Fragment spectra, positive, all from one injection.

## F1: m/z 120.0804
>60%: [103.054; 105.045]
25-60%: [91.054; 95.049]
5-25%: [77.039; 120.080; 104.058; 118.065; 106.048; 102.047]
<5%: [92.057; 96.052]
Composition C8H10N+; not identified further. tR 31 s.
Assigned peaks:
  77.039: C6H5+
  91.054: C7H7+
  103.054: C8H7+
  120.080: precursor

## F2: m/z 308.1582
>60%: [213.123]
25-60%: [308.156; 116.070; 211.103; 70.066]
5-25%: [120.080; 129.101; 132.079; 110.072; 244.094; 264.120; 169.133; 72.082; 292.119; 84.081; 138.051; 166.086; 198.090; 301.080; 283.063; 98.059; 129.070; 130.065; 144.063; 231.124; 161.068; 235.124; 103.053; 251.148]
Likely formula C13H23N3O4 ([M+Na]+, ion C13H23N3NaO4+). tR 36 s.
Assigned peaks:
  70.066: C4H8N+
  84.081: C5H10N+
  98.059: C5H8NO+
  103.053: C8H7+
  116.070: C5H10NO2+
  120.080: C8H10N+
  129.070: C10H9+
  129.101: C6H13N2O+
  130.065: C9H8N+
  132.079: C9H10N+
  144.063: C4H11NNaO3+
  161.068: C7H10N2NaO+
  166.086: C9H12NO2+
  169.133: C9H17N2O+
  211.103: C8H16N2NaO3+
  213.123: C10H17N2O3+
  264.120: C12H19NNaO4+
  308.156: precursor

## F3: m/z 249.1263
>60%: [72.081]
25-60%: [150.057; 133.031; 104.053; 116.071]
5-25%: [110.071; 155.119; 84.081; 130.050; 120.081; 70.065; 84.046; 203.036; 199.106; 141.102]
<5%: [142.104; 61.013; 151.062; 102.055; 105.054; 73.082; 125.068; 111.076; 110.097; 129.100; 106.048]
[M+H]+ of C10H20N2O3S; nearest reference CSCCC(NC(=O)C(N)C(C)C)C(=O)O, or a close isomer. tR 37 s.
Assigned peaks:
  70.065: C4H8N+
  72.081: C4H10N+
  84.081: C5H10N+
  102.055: C4H8NO2+
  104.053: C4H10NS+
  130.050: C5H8NO3+
  133.031: C5H9O2S+
  150.057: C5H12NO2S+

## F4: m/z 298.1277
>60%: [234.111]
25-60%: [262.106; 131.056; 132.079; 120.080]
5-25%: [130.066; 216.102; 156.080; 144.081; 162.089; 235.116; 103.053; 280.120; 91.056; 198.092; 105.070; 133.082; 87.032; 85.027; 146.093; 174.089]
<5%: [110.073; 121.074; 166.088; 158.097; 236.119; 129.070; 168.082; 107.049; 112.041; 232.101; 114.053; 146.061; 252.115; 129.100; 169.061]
Likely formula C14H19NO6 ([M+H]+, ion C14H20NO6+). Class: Carboxylic acids and derivatives. tR 38 s.
Chance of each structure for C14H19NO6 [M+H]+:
  0.28 O=C(O)C(Cc1ccccc1)NCC1(O)OCC(O)C1O
  0.05 O=CC(NC(Cc1ccccc1)C(=O)O)C(O)C(O)CO (in silico)
  0.03 O=C(O)C(Cc1ccccc1)N=CC(O)C(O)C(O)CO (in silico)
  0.64 something else
Assigned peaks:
  103.053: C8H7+
  105.070: C8H9+
  120.080: C8H10N+
  129.070: C10H9+
  132.079: C9H10N+
  144.081: C10H10N+
  156.080: C11H10N+
  158.097: C11H12N+
  198.092: C13H12NO+
  216.102: C13H14NO2+
  234.111: C13H16NO3+
  262.106: C14H16NO4+

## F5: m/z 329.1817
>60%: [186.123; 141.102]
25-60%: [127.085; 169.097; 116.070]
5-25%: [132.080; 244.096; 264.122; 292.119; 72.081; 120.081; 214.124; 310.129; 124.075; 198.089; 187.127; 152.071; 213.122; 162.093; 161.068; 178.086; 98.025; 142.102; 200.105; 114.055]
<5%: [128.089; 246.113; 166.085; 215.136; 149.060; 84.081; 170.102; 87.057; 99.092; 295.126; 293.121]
Likely formula C14H24N4O5 ([M+H]+, ion C14H25N4O5+). tR 39 s.
Chance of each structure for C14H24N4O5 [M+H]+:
  0.48 Asn-Val-Pro, CC(C)C(NC(=O)C(N)CC(N)=O)C(=O)N1CCCC1C(=O)O
  0.52 something else
Assigned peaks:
  72.081: C4H10N+
  84.081: C5H10N+
  114.055: C5H8NO2+
  116.070: C5H10NO2+
  120.081: C8H10N+
  124.075: C7H10NO+
  132.080: C9H10N+
  141.102: C7H13N2O+
  149.060: C9H9O2+
  152.071: C8H10NO2+
  166.085: C9H12NO2+
  169.097: C8H13N2O2+
  178.086: C10H12NO2+
  186.123: C8H16N3O2+
  213.122: C10H17N2O3+

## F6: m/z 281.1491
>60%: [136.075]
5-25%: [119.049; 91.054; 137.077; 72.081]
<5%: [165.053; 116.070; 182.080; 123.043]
Tyrosyl-Valine, C14H20N2O4, [M+H]+, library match (level 2). SMILES CC(C)C(NC(=O)C(N)Cc1ccc(O)cc1)C(=O)O. (Organic acids and derivatives > Carboxylic acids and derivatives). tR 40 s.
Assigned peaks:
  72.081: C4H10N+ valine immonium
  91.054: C7H7+ benzyl/tropylium
  116.070: C5H10NO2+ from *NC(C(=O)O)C(C)C
  119.049: C8H7O+
  136.075: C8H10NO+ tyrosine immonium
  165.053: C9H9O3+
  182.080: C9H12NO3+

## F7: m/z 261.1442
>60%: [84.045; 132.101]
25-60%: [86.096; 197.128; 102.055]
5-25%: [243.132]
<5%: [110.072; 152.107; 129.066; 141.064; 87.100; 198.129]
Likely formula C11H20N2O5 ([M+H]+, ion C11H21N2O5+). Class: Carboxylic acids and derivatives. tR 43 s.
Chance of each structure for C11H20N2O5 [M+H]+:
  0.50 Glu-Leu, CC(C)CC(NC(=O)C(N)CCC(=O)O)C(=O)O
  0.04 glutamylisoleucine, CCC(C)C(NC(=O)C(N)CCC(=O)O)C(=O)O
  0.46 something else
Assigned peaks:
  84.045: C4H6NO+
  86.096: C5H12N+
  102.055: C4H8NO2+
  132.101: C6H14NO2+
  152.107: C9H14NO+
  197.128: C10H17N2O2+
  243.132: C11H19N2O4+

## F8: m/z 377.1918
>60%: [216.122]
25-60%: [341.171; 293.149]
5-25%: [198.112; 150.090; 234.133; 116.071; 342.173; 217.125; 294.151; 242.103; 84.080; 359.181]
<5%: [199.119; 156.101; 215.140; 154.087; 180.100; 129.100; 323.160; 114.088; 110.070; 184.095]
Likely formula C16H28N2O8 ([M+H]+, ion C16H29N2O8+). Class: Carboxylic acids and derivatives. tR 46 s.
Chance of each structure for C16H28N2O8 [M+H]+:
  0.14 CC(C)C(NCC(=O)C(O)C(O)C(O)CO)C(=O)N1CCCC1C(=O)O (in silico)
  0.86 something else
Assigned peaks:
  84.080: C5H10N+
  116.071: C5H10NO2+
  150.090: C9H12NO+
  156.101: C8H14NO2+
  198.112: C10H16NO3+
  215.140: C10H19N2O3+
  216.122: C10H18NO4+
  234.133: C10H20NO5+
  242.103: C11H16NO5+
  293.149: C15H21N2O4+
  341.171: C16H25N2O6+
  359.181: C16H27N2O7+

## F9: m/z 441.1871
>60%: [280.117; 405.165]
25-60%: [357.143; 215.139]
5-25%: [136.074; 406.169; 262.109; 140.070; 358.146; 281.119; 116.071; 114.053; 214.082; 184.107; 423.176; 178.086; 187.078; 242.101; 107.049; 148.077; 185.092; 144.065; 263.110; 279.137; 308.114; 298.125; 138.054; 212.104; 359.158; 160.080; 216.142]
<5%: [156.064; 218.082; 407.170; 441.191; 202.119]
Likely formula C20H28N2O9 ([M+H]+, ion C20H29N2O9+). Class: Carboxylic acids and derivatives. tR 49 s.
Chance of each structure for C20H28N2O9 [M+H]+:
  0.07 O=C(CNC(Cc1ccc(O)cc1)C(=O)N1CCCC1C(=O)O)C(O)C(O)C(O)CO (in silico)
  0.06 O=C(O)C1CCCN1C(=O)C(Cc1ccc(O)cc1)NCC1(O)OC(CO)C(O)C1O (in silico)
  0.87 something else
Assigned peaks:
  107.049: C7H7O+
  116.071: C5H10NO2+
  136.074: C8H10NO+
  138.054: C7H8NO2+
  140.070: C7H10NO2+
  144.065: C6H10NO3+
  156.064: C7H10NO3+
  178.086: C10H12NO2+
  185.092: C8H13N2O3+
  214.082: C10H14O5+•
  215.139: C10H19N2O3+
  242.101: C11H16NO5+
  262.109: C17H14N2O+•
  279.137: C19H19O2+
  280.117: C14H18NO5+
  357.143: C19H21N2O5+
  359.158: C19H23N2O5+
  405.165: C20H25N2O7+
  423.176: C20H27N2O8+
  441.191: precursor

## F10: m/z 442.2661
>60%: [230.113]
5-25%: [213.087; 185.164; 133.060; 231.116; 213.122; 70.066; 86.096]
Likely formula C20H35N5O6 ([M+H]+, ion C20H36N5O6+). tR 57 s.
Chance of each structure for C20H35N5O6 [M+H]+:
  0.10 CCC(C)C(N)C(=O)NC(C(=O)N1CCCC1C(=O)NC(CC(N)=O)C(=O)O)C(C)C (in silico)
  0.07 CC(C)CC(N)C(=O)NC(C(=O)N1CCCC1C(=O)NC(CC(N)=O)C(=O)O)C(C)C (in silico)
  0.83 something else
Assigned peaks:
  70.066: C4H8N+
  86.096: C5H12N+
  133.060: C4H9N2O3+
  185.164: C10H21N2O+
  213.087: C9H13N2O4+
  213.122: C10H17N2O3+
  230.113: C9H16N3O4+

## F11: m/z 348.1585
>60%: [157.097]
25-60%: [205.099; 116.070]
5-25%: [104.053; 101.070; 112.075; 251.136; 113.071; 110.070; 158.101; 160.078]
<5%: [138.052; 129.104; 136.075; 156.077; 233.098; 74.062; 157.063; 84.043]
Likely formula C14H25N3O5S ([M+H]+, ion C14H26N3O5S+). tR 59 s.
Chance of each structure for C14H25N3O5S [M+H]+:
  0.49 Thr-Met-Pro, CSCCC(NC(=O)C(N)C(C)O)C(=O)N1CCCC1C(=O)O
  0.51 something else
Assigned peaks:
  101.070: C4H9N2O+
  104.053: C4H10NS+
  110.070: C5H8N3+
  112.075: C6H10NO+
  113.071: C5H9N2O+
  116.070: C5H10NO2+
  136.075: C8H10NO+
  157.097: C7H13N2O2+
  205.099: C8H17N2O2S+

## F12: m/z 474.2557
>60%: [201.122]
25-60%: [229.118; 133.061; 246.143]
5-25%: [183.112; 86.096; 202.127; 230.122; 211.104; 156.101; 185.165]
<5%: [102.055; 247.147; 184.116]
Composition C20H36N5O8+; not identified further. tR 63 s.
Assigned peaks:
  86.096: C5H12N+
  102.055: C4H8NO2+
  133.061: C4H9N2O3+
  156.101: C8H14NO2+
  183.112: C9H15N2O2+
  185.165: C10H21N2O+
  201.122: C9H17N2O3+
  211.104: C5H15N4O5+
  229.118: C10H17N2O4+
  246.143: C10H20N3O4+

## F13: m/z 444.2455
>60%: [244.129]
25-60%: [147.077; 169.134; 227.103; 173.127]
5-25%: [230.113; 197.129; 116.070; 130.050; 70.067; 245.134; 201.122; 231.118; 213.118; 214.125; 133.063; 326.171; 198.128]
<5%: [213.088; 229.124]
Likely formula C19H33N5O7 ([M+H]+, ion C19H34N5O7+). tR 66 s.
Chance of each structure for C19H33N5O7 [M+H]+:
  0.13 CCC(C)C(NC(=O)C(N)CO)C(=O)N1CCCC1C(=O)NC(CCC(N)=O)C(=O)O (in silico)
  0.06 CC(C)CC(NC(=O)C(N)CO)C(=O)N1CCCC1C(=O)NC(CCC(N)=O)C(=O)O (in silico)
  0.81 something else
Assigned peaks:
  116.070: C5H10NO2+
  130.050: C5H8NO3+
  169.134: C9H17N2O+
  173.127: C8H17N2O2+
  197.129: C10H17N2O2+
  198.128: C14H16N+
  213.088: C9H13N2O4+
  213.118: C5H17N4O5+
  227.103: C10H15N2O4+
  230.113: C9H16N3O4+
  244.129: C10H18N3O4+
  326.171: C15H24N3O5+

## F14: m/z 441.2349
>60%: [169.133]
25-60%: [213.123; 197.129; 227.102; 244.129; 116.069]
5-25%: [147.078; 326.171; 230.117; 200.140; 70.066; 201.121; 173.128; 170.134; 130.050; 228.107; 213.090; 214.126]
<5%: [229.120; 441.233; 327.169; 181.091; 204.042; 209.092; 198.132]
Likely formula C20H32N4O7 ([M+H]+, ion C20H33N4O7+). tR 67 s.
Chance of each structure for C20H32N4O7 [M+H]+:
  0.14 CC(C)C(NC(=O)C1CCCN1)C(=O)NC(CCC(=O)O)C(=O)N1CCCC1C(=O)O (in silico)
  0.86 something else
Assigned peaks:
  70.066: C4H8N+
  116.069: C5H10NO2+
  130.050: C5H8NO3+
  147.078: C8H9N3+•
  169.133: C9H17N2O+
  173.128: C8H17N2O2+
  197.129: C10H17N2O2+
  200.140: C9H18N3O2+
  209.092: C10H13N2O3+
  213.090: C14H13O2+
  213.123: C10H17N2O3+
  227.102: C10H15N2O4+
  230.117: C14H16NO2+
  244.129: C10H18N3O4+
  326.171: C15H24N3O5+
  327.169: C19H23N2O3+
  441.233: precursor

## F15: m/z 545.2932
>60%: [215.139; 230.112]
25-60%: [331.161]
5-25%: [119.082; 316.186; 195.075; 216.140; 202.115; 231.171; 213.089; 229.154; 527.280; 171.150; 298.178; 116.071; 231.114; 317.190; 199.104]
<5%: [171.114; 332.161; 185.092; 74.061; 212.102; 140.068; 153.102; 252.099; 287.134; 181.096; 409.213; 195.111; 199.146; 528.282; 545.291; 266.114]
Likely formula C23H40N6O9 ([M+H]+, ion C23H41N6O9+). Class: Carboxylic acids and derivatives. tR 72 s.
Chance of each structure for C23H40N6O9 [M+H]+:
  0.22 CC(C)C(NC(=O)C1CCCN1C(=O)C(NC(=O)C(CCC(N)=O)NC(=O)C(N)C(C)O)C(C)O)C(=O)O (in silico)
  0.78 something else
Assigned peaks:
  74.061: C3H8NO+
  116.071: C5H10NO2+
  119.082: C4H11N2O2+
  153.102: C8H13N2O+
  185.092: C8H13N2O3+
  199.104: C4H15N4O5+
  212.102: C9H14N3O3+
  213.089: C10H9N6+
  215.139: C10H19N2O3+
  229.154: C11H21N2O3+
  230.112: C9H16N3O4+
  231.171: C11H23N2O3+
  298.178: C19H24NO2+
  316.186: C14H26N3O5+
  331.161: C13H23N4O6+
  527.280: C23H39N6O8+
  545.291: precursor

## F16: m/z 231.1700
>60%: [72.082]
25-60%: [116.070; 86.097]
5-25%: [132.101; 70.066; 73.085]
Likely formula C11H22N2O3 ([M+H]+, ion C11H23N2O3+). Class: Carboxylic acids and derivatives. tR 73 s.
Assigned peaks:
  72.082: C4H10N+
  86.097: C5H12N+
  116.070: C5H10NO2+
  132.101: C6H14NO2+

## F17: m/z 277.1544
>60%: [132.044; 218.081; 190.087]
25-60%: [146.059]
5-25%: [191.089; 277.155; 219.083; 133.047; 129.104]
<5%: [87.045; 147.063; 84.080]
Best ion formula, uncertain: C15H21N2O3+. tR 80 s.
Chance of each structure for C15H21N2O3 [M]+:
  0.13 C[N+](C)(C)CCOC(=O)CC1C(=O)Nc2ccccc21 (in silico)
  0.87 something else
Assigned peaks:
  132.044: C8H6NO+
  146.059: C9H8NO+
  190.087: C11H12NO2+
  218.081: C12H12NO3+
  277.155: precursor

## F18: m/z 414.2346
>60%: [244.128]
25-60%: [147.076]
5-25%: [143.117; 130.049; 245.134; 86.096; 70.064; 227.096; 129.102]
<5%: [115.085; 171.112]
Likely formula C18H31N5O6 ([M+H]+, ion C18H32N5O6+). Class: Polypeptides. tR 80 s.
Chance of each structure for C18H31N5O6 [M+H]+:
  0.06 CC(C)CC(NC(=O)CN)C(=O)N1CCCC1C(=O)NC(CCC(N)=O)C(=O)O (in silico)
  0.05 CCC(C)C(NC(=O)CN)C(=O)N1CCCC1C(=O)NC(CCC(N)=O)C(=O)O (in silico)
  0.89 something else
Assigned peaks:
  70.064: C4H8N+
  86.096: C5H12N+
  129.102: C6H13N2O+
  130.049: C5H8NO3+
  143.117: C7H15N2O+
  147.076: C5H11N2O3+
  171.112: C8H15N2O2+
  244.128: C10H18N3O4+

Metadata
Source given for the study: food fermentation metagenome
Acquired on: maXis
Preparation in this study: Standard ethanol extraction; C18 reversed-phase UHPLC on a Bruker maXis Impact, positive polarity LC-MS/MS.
Sample: extract: ethanol; material: cheddar cheese; food category: Cheese_cow_hard; method: C18 RP-UHPLC, positive, maXis Impact
Study: GFOP - Food - Plate7 cheese
Keywords: Global FoodOmics Food cheese untargeted
